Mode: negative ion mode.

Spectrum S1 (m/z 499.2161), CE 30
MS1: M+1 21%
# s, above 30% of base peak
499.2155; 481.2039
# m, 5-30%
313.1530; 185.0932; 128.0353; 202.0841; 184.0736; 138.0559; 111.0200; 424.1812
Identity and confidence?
Ion C20H31N6O9-, likely [M-H]- of C20H32N6O9; structure open. Elutes at 99 s.
Fragment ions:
499.2155: precursor
481.2039: C20H29N6O8- (H2O lost)
313.1530: C15H23NO6-•
202.0841: C7H12N3O4-
185.0932: C8H13N2O3-
184.0736: C7H10N3O3-
138.0559: C7H8NO2-
128.0353: C5H6NO3-
111.0200: C4H3N2O2-

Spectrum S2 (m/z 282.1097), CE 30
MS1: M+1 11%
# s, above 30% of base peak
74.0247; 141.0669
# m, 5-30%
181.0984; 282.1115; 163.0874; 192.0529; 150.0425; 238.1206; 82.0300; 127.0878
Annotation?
Ion C12H16N3O5-, likely [M-H]- of C12H17N3O5; structure open. Class: Carboxylic acids and derivatives. Elutes at 106 s.
Possible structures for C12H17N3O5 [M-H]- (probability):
O=C(O)CNC(=O)C1CCCN1C(=O)C1CCC(=O)N1 (in silico), p=0.22
none of these, p=0.78
Fragment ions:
282.1115: precursor
238.1206: C11H16N3O3- (CO2 lost)
181.0984: C9H13N2O2-
163.0874: C9H11N2O-
141.0669: C6H9N2O2-
127.0878: C6H11N2O-
82.0300: C4H4NO-
74.0247: C2H4NO2-

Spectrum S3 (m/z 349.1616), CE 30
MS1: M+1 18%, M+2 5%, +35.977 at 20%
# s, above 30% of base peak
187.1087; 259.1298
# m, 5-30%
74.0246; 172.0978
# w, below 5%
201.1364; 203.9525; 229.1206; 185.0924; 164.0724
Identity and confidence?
Ion C14H25N2O8-, likely [M-H]- of C14H26N2O8; structure open. Class: Carboxylic acids and derivatives. Elutes at 107 s.
Fragment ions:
259.1298: C11H19N2O5- (C3H6O3 lost)
187.1087: C8H15N2O3-
172.0978: C8H14NO3-
74.0246: C2H4NO2-

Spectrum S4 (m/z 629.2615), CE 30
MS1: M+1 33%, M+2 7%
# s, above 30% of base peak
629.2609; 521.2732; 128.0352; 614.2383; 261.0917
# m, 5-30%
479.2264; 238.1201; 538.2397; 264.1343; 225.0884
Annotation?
Ion C26H41N6O10S-, likely [M-H]- of C26H42N6O10S; structure open. Elutes at 102 s.
Possible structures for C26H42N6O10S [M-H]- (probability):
CS(=O)CCC(NC(=O)C1CCCN1C(=O)C(CCC(=O)O)NC(=O)C(CCCCN)NC(=O)C1CCC(=O)N1)C(=O)O (in silico), p=0.21
none of these, p=0.79
Fragment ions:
629.2609: precursor
614.2383: C25H38N6O10S-•
538.2397: C25H36N3O10- (CH5N3S lost)
521.2732: C24H37N6O7-
479.2264: C21H31N6O7-
264.1343: C11H16N6O2-•
238.1201: C11H16N3O3-
225.0884: C10H13N2O4-
128.0352: C5H6NO3-

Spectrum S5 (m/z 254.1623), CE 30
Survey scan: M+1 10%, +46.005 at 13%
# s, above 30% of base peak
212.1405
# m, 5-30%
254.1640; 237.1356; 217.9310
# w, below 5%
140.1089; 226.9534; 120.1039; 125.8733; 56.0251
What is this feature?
Ion formula C11H20N5O2-; adduct and structure open. Class: Carboxylic acids and derivatives. Elutes at 99 s.
Fragment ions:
254.1640: precursor
237.1356: C11H17N4O2- (NH3 lost)
212.1405: C10H18N3O2- (CH2N2 lost)

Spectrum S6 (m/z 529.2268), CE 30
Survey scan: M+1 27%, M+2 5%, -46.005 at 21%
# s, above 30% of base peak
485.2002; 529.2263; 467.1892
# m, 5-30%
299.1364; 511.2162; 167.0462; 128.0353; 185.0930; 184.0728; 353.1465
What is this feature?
Ion formula C21H33N6O10-; adduct and structure open. Elutes at 101 s.
Fragment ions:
529.2263: precursor
511.2162: C21H31N6O9- (H2O lost)
485.2002: C19H29N6O9- (C2H4O lost)
467.1892: C19H27N6O8- (C2H6O2 lost)
299.1364: C12H19N4O5-
185.0930: C8H13N2O3-
184.0728: C7H10N3O3-
167.0462: C7H7N2O3-
128.0353: C5H6NO3-

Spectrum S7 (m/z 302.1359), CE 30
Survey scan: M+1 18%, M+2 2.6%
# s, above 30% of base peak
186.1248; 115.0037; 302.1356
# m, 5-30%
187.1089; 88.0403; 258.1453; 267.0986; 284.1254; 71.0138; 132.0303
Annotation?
Ion formula C12H20N3O6-; adduct and structure open. Elutes at 101 s.
Fragment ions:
302.1356: precursor
284.1254: C12H18N3O5- (H2O lost)
267.0986: C12H15N2O5- (H2O + NH3 lost)
258.1453: C11H20N3O4- (CO2 lost)
187.1089: C8H15N2O3-
186.1248: C8H16N3O2-
132.0303: C4H6NO4-
115.0037: C4H3O4-
88.0403: C3H6NO2-
71.0138: C3H3O2-

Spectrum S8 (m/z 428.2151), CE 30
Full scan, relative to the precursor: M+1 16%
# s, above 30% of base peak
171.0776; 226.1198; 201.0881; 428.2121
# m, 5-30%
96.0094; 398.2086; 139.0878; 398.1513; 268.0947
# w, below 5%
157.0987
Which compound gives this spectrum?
Ion formula C18H30N5O7-; adduct and structure open. Elutes at 99 s.
Fragment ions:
428.2121: precursor
268.0947: C11H14N3O5-
226.1198: C10H16N3O3-
201.0881: C8H13N2O4-
171.0776: C7H11N2O3-
157.0987: C7H13N2O2-
139.0878: C7H11N2O-
96.0094: C4H2NO2-

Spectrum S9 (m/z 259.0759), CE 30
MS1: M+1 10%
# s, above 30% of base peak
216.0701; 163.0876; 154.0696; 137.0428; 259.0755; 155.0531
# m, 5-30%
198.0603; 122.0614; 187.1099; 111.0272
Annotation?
Ion formula C10H15N2O4S-; adduct and structure open. Class: Biotin and derivatives. Elutes at 106 s.
Fragment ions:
259.0755: precursor
216.0701: C9H14NO3S- (HNCO lost)
198.0603: C9H12NO2S- (CH3NO2 lost)
163.0876: C9H11N2O- (CH4O3S lost)
155.0531: C8H11OS-
154.0696: C8H12NS-
137.0428: C8H9S-
122.0614: C7H8NO-
111.0272: C6H7S-

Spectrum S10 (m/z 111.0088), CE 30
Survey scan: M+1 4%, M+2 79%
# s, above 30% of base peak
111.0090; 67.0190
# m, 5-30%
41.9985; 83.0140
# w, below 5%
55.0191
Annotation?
Ion formula C5H3O3-; adduct and structure open. Possibly formed in the source. Elutes at 104 s.
Fragment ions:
111.0090: precursor
83.0140: C4H3O2- (CO lost)
67.0190: C4H3O- (CO2 lost)
55.0191: C3H3O- (C2O2 lost)

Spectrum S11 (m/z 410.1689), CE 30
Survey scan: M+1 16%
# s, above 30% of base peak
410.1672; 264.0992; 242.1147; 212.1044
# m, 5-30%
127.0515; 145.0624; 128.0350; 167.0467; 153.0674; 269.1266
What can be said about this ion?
Ion formula C17H24N5O7-; adduct and structure open. Class: Polypeptides. Elutes at 101 s.
Fragment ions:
410.1672: precursor
264.0992: C12H14N3O4-
242.1147: C10H16N3O4-
212.1044: C9H14N3O3-
167.0467: C7H7N2O3-
153.0674: C7H9N2O2-
145.0624: C5H9N2O3-
128.0350: C5H6NO3-
127.0515: C5H7N2O2-

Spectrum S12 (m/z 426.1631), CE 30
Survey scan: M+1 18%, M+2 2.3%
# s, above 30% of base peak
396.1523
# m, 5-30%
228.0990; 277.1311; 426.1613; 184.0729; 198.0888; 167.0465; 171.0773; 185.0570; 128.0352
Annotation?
Ion C17H24N5O8-, likely [M-H]- of C17H25N5O8; structure open. Class: Polypeptides. Elutes at 103 s.
Possible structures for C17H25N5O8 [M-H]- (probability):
O=C(O)CNC(=O)C(CO)NC(=O)C1CCCN1C(=O)CNC(=O)C1CCC(=O)N1 (in silico), p=0.16
O=C(O)CNC(=O)CNC(=O)C1CCCN1C(=O)C(CO)NC(=O)C1CCC(=O)N1 (in silico), p=0.03
none of these, p=0.81
Fragment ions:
426.1613: precursor
396.1523: C16H22N5O7- (CH2O lost)
277.1311: C13H17N4O3-
228.0990: C9H14N3O4-
198.0888: C8H12N3O3-
185.0570: C7H9N2O4-
184.0729: C7H10N3O3-
171.0773: C7H11N2O3-
167.0465: C7H7N2O3-
128.0352: C5H6NO3-

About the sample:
Species: Lacticaseibacillus casei
Instrument: Thermo Orbitrap Exploris 120
Study design: Evolved and wild-type Lacticaseibacillus casei were exposed to hydrogen peroxide oxidative stress for 2 hours. Untargeted metabolomics compared the metabolic pathways of the two strains in positive and negative ion modes.
Genotype: evolved strain
Method: negative ion mode, reversed phase
Material: bacterial cells
Dose: 1.5 mM
Treatment: hydrogen peroxide oxidative stress
Time: 2 hours
Medium: MRS
Dataset: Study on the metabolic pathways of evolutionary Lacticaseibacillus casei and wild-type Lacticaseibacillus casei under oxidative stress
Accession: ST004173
